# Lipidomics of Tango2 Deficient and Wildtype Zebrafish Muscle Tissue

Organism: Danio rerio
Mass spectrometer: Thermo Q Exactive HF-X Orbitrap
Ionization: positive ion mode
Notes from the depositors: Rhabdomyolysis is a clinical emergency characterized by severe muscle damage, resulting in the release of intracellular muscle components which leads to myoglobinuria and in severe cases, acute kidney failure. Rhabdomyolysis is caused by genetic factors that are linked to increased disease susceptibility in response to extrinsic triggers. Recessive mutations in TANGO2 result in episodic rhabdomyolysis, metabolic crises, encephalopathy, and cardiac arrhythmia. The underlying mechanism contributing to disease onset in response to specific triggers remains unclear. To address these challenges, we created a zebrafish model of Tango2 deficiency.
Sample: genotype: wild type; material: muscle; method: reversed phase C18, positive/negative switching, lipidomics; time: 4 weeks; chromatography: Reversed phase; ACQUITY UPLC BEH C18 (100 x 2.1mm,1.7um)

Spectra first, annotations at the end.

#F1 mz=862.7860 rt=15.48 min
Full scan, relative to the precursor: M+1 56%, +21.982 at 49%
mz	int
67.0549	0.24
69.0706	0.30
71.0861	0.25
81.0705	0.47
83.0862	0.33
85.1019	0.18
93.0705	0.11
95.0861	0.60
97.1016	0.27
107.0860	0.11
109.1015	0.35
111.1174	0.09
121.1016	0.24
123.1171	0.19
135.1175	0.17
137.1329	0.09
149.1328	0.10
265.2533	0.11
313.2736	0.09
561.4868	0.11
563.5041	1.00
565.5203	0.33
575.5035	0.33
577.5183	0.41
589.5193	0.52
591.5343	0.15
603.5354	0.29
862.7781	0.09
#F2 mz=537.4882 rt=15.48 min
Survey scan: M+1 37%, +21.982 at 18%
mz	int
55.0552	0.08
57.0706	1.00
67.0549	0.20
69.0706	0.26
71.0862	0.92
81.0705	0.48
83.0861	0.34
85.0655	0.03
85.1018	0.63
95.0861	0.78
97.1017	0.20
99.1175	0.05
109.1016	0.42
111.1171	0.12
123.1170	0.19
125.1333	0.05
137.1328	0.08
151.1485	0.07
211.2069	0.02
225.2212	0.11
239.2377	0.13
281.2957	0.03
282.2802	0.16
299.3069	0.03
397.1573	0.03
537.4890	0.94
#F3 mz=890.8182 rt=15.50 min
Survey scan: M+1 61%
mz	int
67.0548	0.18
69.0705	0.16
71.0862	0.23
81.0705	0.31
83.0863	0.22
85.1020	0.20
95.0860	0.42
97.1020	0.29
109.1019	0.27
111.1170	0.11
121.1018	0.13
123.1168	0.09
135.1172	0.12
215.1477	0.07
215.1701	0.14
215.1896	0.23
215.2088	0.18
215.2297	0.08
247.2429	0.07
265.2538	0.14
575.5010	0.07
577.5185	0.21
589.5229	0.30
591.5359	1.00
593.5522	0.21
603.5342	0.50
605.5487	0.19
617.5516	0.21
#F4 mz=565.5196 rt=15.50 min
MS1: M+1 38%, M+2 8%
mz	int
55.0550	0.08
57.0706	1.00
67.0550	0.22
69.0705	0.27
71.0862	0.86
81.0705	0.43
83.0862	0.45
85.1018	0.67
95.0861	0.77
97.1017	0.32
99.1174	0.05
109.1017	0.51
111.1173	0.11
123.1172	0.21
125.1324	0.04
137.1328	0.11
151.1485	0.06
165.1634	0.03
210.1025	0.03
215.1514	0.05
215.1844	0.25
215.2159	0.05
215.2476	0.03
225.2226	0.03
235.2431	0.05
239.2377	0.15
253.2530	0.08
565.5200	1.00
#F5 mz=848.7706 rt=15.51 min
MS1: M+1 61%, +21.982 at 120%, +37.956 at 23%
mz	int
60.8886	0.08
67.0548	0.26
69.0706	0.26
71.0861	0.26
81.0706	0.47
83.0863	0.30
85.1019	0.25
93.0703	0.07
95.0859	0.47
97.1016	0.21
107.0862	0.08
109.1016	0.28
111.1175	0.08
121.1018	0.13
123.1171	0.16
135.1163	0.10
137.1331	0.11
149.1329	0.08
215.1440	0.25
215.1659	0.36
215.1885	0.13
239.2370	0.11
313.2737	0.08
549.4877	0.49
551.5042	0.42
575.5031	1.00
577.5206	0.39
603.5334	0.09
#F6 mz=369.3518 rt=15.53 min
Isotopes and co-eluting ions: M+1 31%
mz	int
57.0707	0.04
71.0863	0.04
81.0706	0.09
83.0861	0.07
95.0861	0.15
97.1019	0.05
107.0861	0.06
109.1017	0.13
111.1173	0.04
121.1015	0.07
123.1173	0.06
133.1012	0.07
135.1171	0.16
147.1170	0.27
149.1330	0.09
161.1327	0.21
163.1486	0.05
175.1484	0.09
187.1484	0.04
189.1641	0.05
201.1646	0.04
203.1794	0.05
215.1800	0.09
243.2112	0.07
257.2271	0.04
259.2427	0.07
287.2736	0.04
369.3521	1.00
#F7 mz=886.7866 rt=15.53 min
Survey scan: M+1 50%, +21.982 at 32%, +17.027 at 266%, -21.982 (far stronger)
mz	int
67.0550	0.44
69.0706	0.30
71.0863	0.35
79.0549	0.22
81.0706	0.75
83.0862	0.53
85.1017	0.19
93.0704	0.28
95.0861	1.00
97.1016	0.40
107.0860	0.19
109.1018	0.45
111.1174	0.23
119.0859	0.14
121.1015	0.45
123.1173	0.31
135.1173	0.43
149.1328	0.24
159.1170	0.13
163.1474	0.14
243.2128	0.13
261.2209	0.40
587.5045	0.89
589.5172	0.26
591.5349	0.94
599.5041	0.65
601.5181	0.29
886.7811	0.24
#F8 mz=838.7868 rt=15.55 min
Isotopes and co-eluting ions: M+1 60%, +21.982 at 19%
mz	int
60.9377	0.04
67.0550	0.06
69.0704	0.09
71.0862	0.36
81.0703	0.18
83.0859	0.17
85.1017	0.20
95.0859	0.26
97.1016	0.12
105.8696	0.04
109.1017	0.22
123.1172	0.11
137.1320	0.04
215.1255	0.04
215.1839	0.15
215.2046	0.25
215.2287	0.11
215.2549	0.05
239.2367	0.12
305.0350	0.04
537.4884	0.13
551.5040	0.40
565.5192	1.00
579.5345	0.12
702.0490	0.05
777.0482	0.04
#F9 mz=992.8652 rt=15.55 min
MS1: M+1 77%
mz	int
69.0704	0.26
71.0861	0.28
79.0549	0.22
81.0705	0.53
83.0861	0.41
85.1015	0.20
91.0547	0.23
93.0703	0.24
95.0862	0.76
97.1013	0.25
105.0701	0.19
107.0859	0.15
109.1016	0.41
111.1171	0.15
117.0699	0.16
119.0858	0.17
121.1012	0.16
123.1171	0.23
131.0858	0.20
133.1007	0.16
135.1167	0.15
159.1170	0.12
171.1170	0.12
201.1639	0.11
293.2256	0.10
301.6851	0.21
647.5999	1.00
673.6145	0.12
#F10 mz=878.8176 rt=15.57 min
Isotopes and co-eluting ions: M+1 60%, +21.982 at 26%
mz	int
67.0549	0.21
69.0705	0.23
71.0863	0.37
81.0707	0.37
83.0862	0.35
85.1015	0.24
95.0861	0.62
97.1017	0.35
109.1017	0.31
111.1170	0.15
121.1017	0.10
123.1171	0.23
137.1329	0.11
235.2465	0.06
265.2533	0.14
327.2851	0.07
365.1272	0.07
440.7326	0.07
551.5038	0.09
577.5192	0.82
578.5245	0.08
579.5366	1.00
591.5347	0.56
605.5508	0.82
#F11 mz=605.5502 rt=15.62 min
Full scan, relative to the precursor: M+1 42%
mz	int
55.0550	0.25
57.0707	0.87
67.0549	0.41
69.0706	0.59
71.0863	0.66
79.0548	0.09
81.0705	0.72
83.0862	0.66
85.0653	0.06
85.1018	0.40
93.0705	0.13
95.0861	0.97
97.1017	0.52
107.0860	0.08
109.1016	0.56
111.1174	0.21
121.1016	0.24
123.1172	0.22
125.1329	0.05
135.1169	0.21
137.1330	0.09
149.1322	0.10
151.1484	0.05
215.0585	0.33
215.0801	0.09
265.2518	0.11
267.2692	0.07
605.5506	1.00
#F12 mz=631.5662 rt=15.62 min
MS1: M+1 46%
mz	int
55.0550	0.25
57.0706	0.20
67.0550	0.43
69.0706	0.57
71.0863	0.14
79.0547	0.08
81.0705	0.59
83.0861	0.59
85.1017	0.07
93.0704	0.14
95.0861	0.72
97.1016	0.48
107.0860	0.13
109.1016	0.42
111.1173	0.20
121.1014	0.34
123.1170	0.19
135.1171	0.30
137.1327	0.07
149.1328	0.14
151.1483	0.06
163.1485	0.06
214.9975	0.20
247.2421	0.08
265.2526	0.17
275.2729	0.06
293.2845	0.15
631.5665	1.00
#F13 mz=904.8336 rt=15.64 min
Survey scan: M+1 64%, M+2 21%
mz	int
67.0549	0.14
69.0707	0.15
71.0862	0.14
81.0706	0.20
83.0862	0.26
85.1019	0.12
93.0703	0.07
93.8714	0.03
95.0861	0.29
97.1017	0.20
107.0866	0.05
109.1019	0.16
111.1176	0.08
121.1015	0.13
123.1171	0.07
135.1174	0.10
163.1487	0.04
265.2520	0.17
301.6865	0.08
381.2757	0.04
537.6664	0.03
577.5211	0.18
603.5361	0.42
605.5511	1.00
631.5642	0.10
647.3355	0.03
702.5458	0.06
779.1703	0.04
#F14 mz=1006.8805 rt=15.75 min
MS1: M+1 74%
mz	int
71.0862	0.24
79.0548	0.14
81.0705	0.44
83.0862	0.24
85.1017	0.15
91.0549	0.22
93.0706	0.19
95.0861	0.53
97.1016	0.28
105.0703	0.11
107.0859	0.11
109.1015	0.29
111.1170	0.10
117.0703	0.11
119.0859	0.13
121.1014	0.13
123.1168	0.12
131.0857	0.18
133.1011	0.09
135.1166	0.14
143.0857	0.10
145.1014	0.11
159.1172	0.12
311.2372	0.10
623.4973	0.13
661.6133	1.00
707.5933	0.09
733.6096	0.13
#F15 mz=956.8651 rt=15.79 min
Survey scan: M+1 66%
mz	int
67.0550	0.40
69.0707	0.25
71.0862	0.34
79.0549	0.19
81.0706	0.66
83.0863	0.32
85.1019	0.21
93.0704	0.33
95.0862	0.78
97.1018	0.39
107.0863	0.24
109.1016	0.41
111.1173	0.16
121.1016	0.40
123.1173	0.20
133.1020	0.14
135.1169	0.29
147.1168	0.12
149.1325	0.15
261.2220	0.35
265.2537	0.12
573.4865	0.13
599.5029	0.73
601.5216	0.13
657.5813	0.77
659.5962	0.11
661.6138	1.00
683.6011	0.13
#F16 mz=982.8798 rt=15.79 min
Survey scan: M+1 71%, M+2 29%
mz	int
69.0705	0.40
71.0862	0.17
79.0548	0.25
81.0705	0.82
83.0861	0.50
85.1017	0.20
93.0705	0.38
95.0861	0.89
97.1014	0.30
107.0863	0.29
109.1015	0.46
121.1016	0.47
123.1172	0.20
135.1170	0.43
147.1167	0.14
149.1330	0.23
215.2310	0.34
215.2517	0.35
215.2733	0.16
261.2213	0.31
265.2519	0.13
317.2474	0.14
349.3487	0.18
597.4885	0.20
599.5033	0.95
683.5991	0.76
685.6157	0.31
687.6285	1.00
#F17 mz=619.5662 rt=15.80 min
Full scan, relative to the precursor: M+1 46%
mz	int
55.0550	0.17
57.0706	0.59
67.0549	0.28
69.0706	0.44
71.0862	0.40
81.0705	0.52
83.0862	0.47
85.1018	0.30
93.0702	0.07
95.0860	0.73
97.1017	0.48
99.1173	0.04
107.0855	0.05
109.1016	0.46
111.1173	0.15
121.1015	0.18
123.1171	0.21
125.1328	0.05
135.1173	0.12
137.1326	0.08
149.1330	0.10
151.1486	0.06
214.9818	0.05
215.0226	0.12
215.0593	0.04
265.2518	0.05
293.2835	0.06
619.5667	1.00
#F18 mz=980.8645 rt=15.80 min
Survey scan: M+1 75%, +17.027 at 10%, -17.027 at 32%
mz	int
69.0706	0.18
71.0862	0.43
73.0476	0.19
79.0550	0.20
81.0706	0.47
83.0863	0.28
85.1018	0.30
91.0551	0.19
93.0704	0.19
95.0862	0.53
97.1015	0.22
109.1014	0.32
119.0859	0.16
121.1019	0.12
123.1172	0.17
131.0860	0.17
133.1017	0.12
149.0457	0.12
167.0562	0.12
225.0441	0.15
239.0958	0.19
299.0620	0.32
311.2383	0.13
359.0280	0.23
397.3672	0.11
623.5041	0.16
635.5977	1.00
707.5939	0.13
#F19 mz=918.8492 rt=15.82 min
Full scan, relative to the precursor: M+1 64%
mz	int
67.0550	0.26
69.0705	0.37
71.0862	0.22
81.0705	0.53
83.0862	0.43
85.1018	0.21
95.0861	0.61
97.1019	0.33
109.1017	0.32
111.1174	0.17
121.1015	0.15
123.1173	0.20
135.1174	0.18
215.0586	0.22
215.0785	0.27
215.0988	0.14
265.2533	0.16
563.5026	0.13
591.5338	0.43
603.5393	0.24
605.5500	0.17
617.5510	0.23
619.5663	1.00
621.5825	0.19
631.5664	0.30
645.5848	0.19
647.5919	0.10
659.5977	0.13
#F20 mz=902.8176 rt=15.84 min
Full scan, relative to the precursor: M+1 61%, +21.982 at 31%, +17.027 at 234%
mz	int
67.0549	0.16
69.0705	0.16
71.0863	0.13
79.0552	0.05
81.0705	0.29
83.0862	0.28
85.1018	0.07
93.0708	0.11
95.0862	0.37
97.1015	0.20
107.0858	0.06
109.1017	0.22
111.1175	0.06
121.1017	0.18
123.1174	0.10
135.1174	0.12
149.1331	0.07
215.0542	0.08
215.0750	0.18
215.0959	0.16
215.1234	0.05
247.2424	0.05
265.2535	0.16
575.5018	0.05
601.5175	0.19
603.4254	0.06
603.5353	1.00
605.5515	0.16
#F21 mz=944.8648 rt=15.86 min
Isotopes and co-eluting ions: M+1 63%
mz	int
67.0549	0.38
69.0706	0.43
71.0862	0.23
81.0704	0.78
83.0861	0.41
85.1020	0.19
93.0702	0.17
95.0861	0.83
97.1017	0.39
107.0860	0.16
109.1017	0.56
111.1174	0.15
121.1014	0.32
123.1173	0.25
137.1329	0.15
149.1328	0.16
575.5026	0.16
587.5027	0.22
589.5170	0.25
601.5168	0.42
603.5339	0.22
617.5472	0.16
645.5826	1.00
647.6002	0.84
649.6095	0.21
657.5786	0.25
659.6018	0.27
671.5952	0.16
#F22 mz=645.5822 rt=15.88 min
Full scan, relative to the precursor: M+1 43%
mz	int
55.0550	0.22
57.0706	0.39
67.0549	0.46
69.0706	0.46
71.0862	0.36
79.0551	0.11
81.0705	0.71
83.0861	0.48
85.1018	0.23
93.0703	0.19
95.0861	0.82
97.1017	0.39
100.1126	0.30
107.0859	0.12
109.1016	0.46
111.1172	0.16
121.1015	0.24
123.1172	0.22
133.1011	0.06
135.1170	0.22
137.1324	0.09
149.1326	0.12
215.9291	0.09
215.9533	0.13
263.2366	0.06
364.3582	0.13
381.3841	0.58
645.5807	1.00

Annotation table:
F1 (862.7860): Level 3: TG 51:2 | C54H100O6 | [M+NH4]+. Only the total of carbons and double bonds is known.
Peak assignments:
  67.0549 C5H7+
  69.0706 C5H9+
  71.0861 C5H11+
  81.0705 C6H9+
  83.0862 C6H11+
  85.1019 C6H13+
  93.0705 C7H9+
  95.0861 C7H11+
  97.1016 C7H13+
  107.0860 C8H11+
  109.1015 C8H13+
  111.1174 C8H15+
  121.1016 C9H13+
  123.1171 C9H15+
  135.1175 C10H15+
  137.1329 C10H17+
  149.1328 C11H17+
  265.2533 C18H33O+
  563.5041 C36H67O4+
  565.5203 C36H69O4+
  603.5354 C39H71O4+
F2 (537.4882): Best ion formula, uncertain: C34H65O4+.
Peak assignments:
  55.0552 C4H7+
  57.0706 C4H9+
  67.0549 C5H7+
  69.0706 C5H9+
  71.0862 C5H11+
  81.0705 C6H9+
  83.0861 C6H11+
  85.1018 C6H13+
  95.0861 C7H11+
  97.1017 C7H13+
  99.1175 C7H15+
  109.1016 C8H13+
  111.1171 C8H15+
  123.1170 C9H15+
  125.1333 C9H17+
  137.1328 C10H17+
  151.1485 C11H19+
  239.2377 C16H31O+
  537.4890 precursor
F3 (890.8182): The ion is C56H108NO6+. Likely class: Glycerolipids.
Peak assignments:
  67.0548 C5H7+
  69.0705 C5H9+
  71.0862 C5H11+
  81.0705 C6H9+
  83.0863 C6H11+
  85.1020 C6H13+
  95.0860 C7H11+
  97.1020 C7H13+
  109.1019 C8H13+
  111.1170 C8H15+
  121.1018 C9H13+
  123.1168 C9H15+
  135.1172 C10H15+
  247.2429 C18H31+
  265.2538 C18H33O+
  589.5229 C38H69O4+
  591.5359 C38H71O4+
  593.5522 C38H73O4+
  617.5516 C40H73O4+
F4 (565.5196): The ion is C36H69O4+. Likely class: Glycerolipids.
Peak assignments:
  55.0550 C4H7+
  57.0706 C4H9+
  67.0550 C5H7+
  69.0705 C5H9+
  71.0862 C5H11+
  81.0705 C6H9+
  83.0862 C6H11+
  85.1018 C6H13+
  95.0861 C7H11+
  97.1017 C7H13+
  99.1174 C7H15+
  109.1017 C8H13+
  111.1173 C8H15+
  123.1172 C9H15+
  125.1324 C9H17+
  137.1328 C10H17+
  151.1485 C11H19+
  235.2431 C17H31+
  239.2377 C16H31O+
  253.2530 C17H33O+
  565.5200 precursor
F5 (848.7706): Level 3: TG 50:2 | C53H98O6 | [M+NH4]+. Sum composition; the individual chains are not resolved.
Peak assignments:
  67.0548 C5H7+
  69.0706 C5H9+
  71.0861 C5H11+
  81.0706 C6H9+
  83.0863 C6H11+
  85.1019 C6H13+
  93.0703 C7H9+
  95.0859 C7H11+
  97.1016 C7H13+
  107.0862 C8H11+
  109.1016 C8H13+
  111.1175 C8H15+
  121.1018 C9H13+
  123.1171 C9H15+
  137.1331 C10H17+
  149.1329 C11H17+
  215.1440 C15H19O+
  215.1659 C12H23O3+
  239.2370 C16H31O+
  551.5042 C35H67O4+
  577.5206 C37H69O4+
F6 (369.3518): The ion is C27H45+. Likely class: Steroids and steroid derivatives.
Peak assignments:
  57.0707 C4H9+
  71.0863 C5H11+
  81.0706 C6H9+
  83.0861 C6H11+
  95.0861 C7H11+
  97.1019 C7H13+
  107.0861 C8H11+
  109.1017 C8H13+
  111.1173 C8H15+
  121.1015 C9H13+
  123.1173 C9H15+
  133.1012 C10H13+
  135.1171 C10H15+
  147.1170 C11H15+
  149.1330 C11H17+
  161.1327 C12H17+
  163.1486 C12H19+
  175.1484 C13H19+
  187.1484 C14H19+
  189.1641 C14H21+
  201.1646 C15H21+
  203.1794 C15H23+
  215.1800 C16H23+
  243.2112 C18H27+
  257.2271 C19H29+
  259.2427 C19H31+
  287.2736 C21H35+ (loss of C6H10)
  369.3521 precursor
F7 (886.7866): Lipid: TG 53:4 (C56H100O6, [M+NH4]+). Only the total of carbons and double bonds is known.
Peak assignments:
  67.0550 C5H7+
  69.0706 C5H9+
  71.0863 C5H11+
  79.0549 C6H7+
  81.0706 C6H9+
  83.0862 C6H11+
  85.1017 C6H13+
  93.0704 C7H9+
  95.0861 C7H11+
  97.1016 C7H13+
  107.0860 C8H11+
  109.1018 C8H13+
  111.1174 C8H15+
  119.0859 C9H11+
  121.1015 C9H13+
  123.1173 C9H15+
  135.1173 C10H15+
  149.1328 C11H17+
  159.1170 C12H15+
  243.2128 C18H27+
  587.5045 C38H67O4+
  599.5041 C39H67O4+
  886.7811 precursor
F8 (838.7868): [M+NH4]+ of TG 49:0, C52H100O6 (rule-based lipid annotation). Sum composition; the individual chains are not resolved.
Peak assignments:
  67.0550 C5H7+
  69.0704 C5H9+
  71.0862 C5H11+
  81.0703 C6H9+
  83.0859 C6H11+
  85.1017 C6H13+
  95.0859 C7H11+
  97.1016 C7H13+
  109.1017 C8H13+
  123.1172 C9H15+
  537.4884 C34H65O4+
  551.5040 C35H67O4+
F9 (992.8652): Likely formula C64H110O6 ([M+NH4]+, ion C64H114NO6+). Likely class: Glycerolipids.
Peak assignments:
  69.0704 C5H9+
  71.0861 C5H11+
  79.0549 C6H7+
  81.0705 C6H9+
  83.0861 C6H11+
  85.1015 C6H13+
  91.0547 C7H7+
  93.0703 C7H9+
  95.0862 C7H11+
  97.1013 C7H13+
  105.0701 C8H9+
  107.0859 C8H11+
  109.1016 C8H13+
  111.1171 C8H15+
  117.0699 C9H9+
  119.0858 C9H11+
  121.1012 C9H13+
  123.1171 C9H15+
  131.0858 C10H11+
  135.1167 C10H15+
  159.1170 C12H15+
  171.1170 C13H15+
  201.1639 C15H21+
  647.5999 C42H79O4+
  673.6145 C44H81O4+
F10 (878.8176): Level 3: TG 52:1 | C55H104O6 | [M+NH4]+. Only the total of carbons and double bonds is known.
Peak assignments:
  67.0549 C5H7+
  69.0705 C5H9+
  71.0863 C5H11+
  81.0707 C6H9+
  83.0862 C6H11+
  85.1015 C6H13+
  95.0861 C7H11+
  97.1017 C7H13+
  109.1017 C8H13+
  111.1170 C8H15+
  121.1017 C9H13+
  123.1171 C9H15+
  137.1329 C10H17+
  265.2533 C18H33O+
  551.5038 C35H67O4+
  579.5366 C37H71O4+
  605.5508 C39H73O4+
F11 (605.5502): Likely formula C39H74O5 ([M+H-H2O]+, ion C39H73O4+). Likely class: Glycerolipids.
Peak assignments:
  55.0550 C4H7+
  57.0707 C4H9+
  67.0549 C5H7+
  69.0706 C5H9+
  71.0863 C5H11+
  79.0548 C6H7+
  81.0705 C6H9+
  83.0862 C6H11+
  85.0653 C5H9O+
  85.1018 C6H13+
  93.0705 C7H9+
  95.0861 C7H11+
  97.1017 C7H13+
  107.0860 C8H11+
  109.1016 C8H13+
  111.1174 C8H15+
  121.1016 C9H13+
  123.1172 C9H15+
  125.1329 C9H17+
  135.1169 C10H15+
  137.1330 C10H17+
  149.1322 C11H17+
  151.1484 C11H19+
  267.2692 C18H35O+
  605.5506 precursor
F12 (631.5662): The ion is C41H75O4+. Likely class: Glycerolipids.
Peak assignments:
  55.0550 C4H7+
  57.0706 C4H9+
  67.0550 C5H7+
  69.0706 C5H9+
  71.0863 C5H11+
  79.0547 C6H7+
  81.0705 C6H9+
  83.0861 C6H11+
  85.1017 C6H13+
  93.0704 C7H9+
  95.0861 C7H11+
  97.1016 C7H13+
  107.0860 C8H11+
  109.1016 C8H13+
  111.1173 C8H15+
  121.1014 C9H13+
  123.1170 C9H15+
  135.1171 C10H15+
  137.1327 C10H17+
  149.1328 C11H17+
  151.1483 C11H19+
  163.1485 C12H19+
  247.2421 C18H31+
  293.2845 C20H37O+
  631.5665 precursor
F13 (904.8336): triacylglycerol; TG 54:2; C57H106O6; [M+NH4]+. Sum composition; the individual chains are not resolved.
Peak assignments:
  67.0549 C5H7+
  69.0707 C5H9+
  71.0862 C5H11+
  81.0706 C6H9+
  83.0862 C6H11+
  85.1019 C6H13+
  93.0703 C7H9+
  95.0861 C7H11+
  97.1017 C7H13+
  107.0866 C8H11+
  109.1019 C8H13+
  111.1176 C8H15+
  121.1015 C9H13+
  123.1171 C9H15+
  135.1174 C10H15+
  163.1487 C12H19+
  577.5211 C37H69O4+
  603.5361 C39H71O4+
  605.5511 C39H73O4+
F14 (1006.8805): Best ion formula, uncertain: C65H116NO6+.
Peak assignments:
  71.0862 C5H11+
  79.0548 C6H7+
  81.0705 C6H9+
  83.0862 C6H11+
  85.1017 C6H13+
  91.0549 C7H7+
  93.0706 C7H9+
  95.0861 C7H11+
  97.1016 C7H13+
  105.0703 C8H9+
  107.0859 C8H11+
  109.1015 C8H13+
  111.1170 C8H15+
  117.0703 C9H9+
  119.0859 C9H11+
  121.1014 C9H13+
  123.1168 C9H15+
  131.0857 C10H11+
  133.1011 C10H13+
  135.1166 C10H15+
  143.0857 C11H11+
  145.1014 C11H13+
  159.1172 C12H15+
  311.2372 C22H31O+
  661.6133 C43H81O4+
F15 (956.8651): Lipid: TG 58:4 (C61H110O6, [M+NH4]+).
Peak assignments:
  67.0550 C5H7+
  69.0707 C5H9+
  71.0862 C5H11+
  79.0549 C6H7+
  81.0706 C6H9+
  83.0863 C6H11+
  85.1019 C6H13+
  93.0704 C7H9+
  95.0862 C7H11+
  97.1018 C7H13+
  107.0863 C8H11+
  109.1016 C8H13+
  111.1173 C8H15+
  121.1016 C9H13+
  123.1173 C9H15+
  133.1020 C10H13+
  135.1169 C10H15+
  147.1168 C11H15+
  149.1325 C11H17+
  261.2220 C18H29O+
  265.2537 C18H33O+
  601.5216 C39H69O4+
  661.6138 C43H81O4+
  683.6011 C45H79O4+
F16 (982.8798): Lipid: TG 60:5 (C63H112O6, [M+NH4]+).
Peak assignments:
  69.0705 C5H9+
  71.0862 C5H11+
  79.0548 C6H7+
  81.0705 C6H9+
  83.0861 C6H11+
  85.1017 C6H13+
  93.0705 C7H9+
  95.0861 C7H11+
  97.1014 C7H13+
  107.0863 C8H11+
  109.1015 C8H13+
  121.1016 C9H13+
  123.1172 C9H15+
  135.1170 C10H15+
  147.1167 C11H15+
  149.1330 C11H17+
  349.3487 C24H45O+
  597.4885 C39H65O4+
  683.5991 C45H79O4+
  685.6157 C45H81O4+
F17 (619.5662): The ion is C40H75O4+. Likely class: Glycerolipids.
Peak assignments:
  55.0550 C4H7+
  57.0706 C4H9+
  67.0549 C5H7+
  69.0706 C5H9+
  71.0862 C5H11+
  81.0705 C6H9+
  83.0862 C6H11+
  85.1018 C6H13+
  93.0702 C7H9+
  95.0860 C7H11+
  97.1017 C7H13+
  99.1173 C7H15+
  107.0855 C8H11+
  109.1016 C8H13+
  111.1173 C8H15+
  121.1015 C9H13+
  123.1171 C9H15+
  125.1328 C9H17+
  135.1173 C10H15+
  137.1326 C10H17+
  149.1330 C11H17+
  151.1486 C11H19+
  619.5667 precursor
F18 (980.8645): Best ion formula, uncertain: C63H114NO6+.
Peak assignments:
  69.0706 C5H9+
  71.0862 C5H11+
  79.0550 C6H7+
  81.0706 C6H9+
  83.0863 C6H11+
  85.1018 C6H13+
  91.0551 C7H7+
  93.0704 C7H9+
  95.0862 C7H11+
  97.1015 C7H13+
  109.1014 C8H13+
  119.0859 C9H11+
  121.1019 C9H13+
  123.1172 C9H15+
  131.0860 C10H11+
  133.1017 C10H13+
  149.0457 C5H9O5+
  167.0562 C5H11O6+
  239.0958 C15H13NO2+•
  311.2383 C22H31O+
  623.5041 C41H67O4+
  635.5977 C41H79O4+
F19 (918.8492): The ion is C58H112NO6+. Likely class: Glycerolipids.
Peak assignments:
  67.0550 C5H7+
  69.0705 C5H9+
  71.0862 C5H11+
  81.0705 C6H9+
  83.0862 C6H11+
  85.1018 C6H13+
  95.0861 C7H11+
  97.1019 C7H13+
  109.1017 C8H13+
  111.1174 C8H15+
  121.1015 C9H13+
  123.1173 C9H15+
  135.1174 C10H15+
  265.2533 C18H33O+
  603.5393 C39H71O4+
  617.5510 C40H73O4+
  619.5663 C40H75O4+
  621.5825 C40H77O4+
  631.5664 C41H75O4+
  645.5848 C42H77O4+
  659.5977 C43H79O4+
F20 (902.8176): [M+NH4]+ of TG 54:3, C57H104O6 (rule-based lipid annotation).
Peak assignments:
  67.0549 C5H7+
  69.0705 C5H9+
  71.0863 C5H11+
  79.0552 C6H7+
  81.0705 C6H9+
  83.0862 C6H11+
  85.1018 C6H13+
  93.0708 C7H9+
  95.0862 C7H11+
  97.1015 C7H13+
  107.0858 C8H11+
  109.1017 C8H13+
  111.1175 C8H15+
  121.1017 C9H13+
  123.1174 C9H15+
  135.1174 C10H15+
  149.1331 C11H17+
  215.0959 C13H13NO2+•
  247.2424 C18H31+
  265.2535 C18H33O+
  603.5353 C39H71O4+
  605.5515 C39H73O4+
F21 (944.8648): [M+NH4]+ of TG 57:3, C60H110O6 (rule-based lipid annotation). Only the total of carbons and double bonds is known.
Peak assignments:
  67.0549 C5H7+
  69.0706 C5H9+
  71.0862 C5H11+
  81.0704 C6H9+
  83.0861 C6H11+
  85.1020 C6H13+
  93.0702 C7H9+
  95.0861 C7H11+
  97.1017 C7H13+
  107.0860 C8H11+
  109.1017 C8H13+
  111.1174 C8H15+
  121.1014 C9H13+
  123.1173 C9H15+
  137.1329 C10H17+
  149.1328 C11H17+
  645.5826 C42H77O4+
  647.6002 C42H79O4+
  659.6018 C43H79O4+
F22 (645.5822): Likely formula C42H78O5 ([M+H-H2O]+, ion C42H77O4+). Likely class: Glycerolipids.
Peak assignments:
  55.0550 C4H7+
  57.0706 C4H9+
  67.0549 C5H7+
  69.0706 C5H9+
  71.0862 C5H11+
  79.0551 C6H7+
  81.0705 C6H9+
  83.0861 C6H11+
  85.1018 C6H13+
  93.0703 C7H9+
  95.0861 C7H11+
  97.1017 C7H13+
  107.0859 C8H11+
  109.1016 C8H13+
  111.1172 C8H15+
  121.1015 C9H13+
  123.1172 C9H15+
  133.1011 C10H13+
  135.1170 C10H15+
  137.1324 C10H17+
  149.1326 C11H17+
  645.5807 precursor
